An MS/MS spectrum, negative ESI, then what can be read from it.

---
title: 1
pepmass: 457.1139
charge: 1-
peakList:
  - {mz: 59.0125, intensity: 12}
  - {mz: 93.0334, intensity: 4}
  - {mz: 107.0128, intensity: 3}
  - {mz: 125.0234, intensity: 29}
  - {mz: 143.0495, intensity: 8, annotation: "C10H7O-"}
  - {mz: 151.0029, intensity: 5}
  - {mz: 169.0135, intensity: 47, annotation: "C7H5O5-"}
  - {mz: 201.0187, intensity: 4}
  - {mz: 219.1024, intensity: 4, annotation: "C13H15O3-"}
  - {mz: 295.0611, intensity: 100, annotation: "C17H11O5-"}
  - {mz: 296.0646, intensity: 9}
Call: The ion is C23H21O10-. CE 27.5.

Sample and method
Study organism: Morella rubra
Instrument: Q Exactive
Title: Reference metabolome of Morella rubra, several tissues, redundant spectra removed
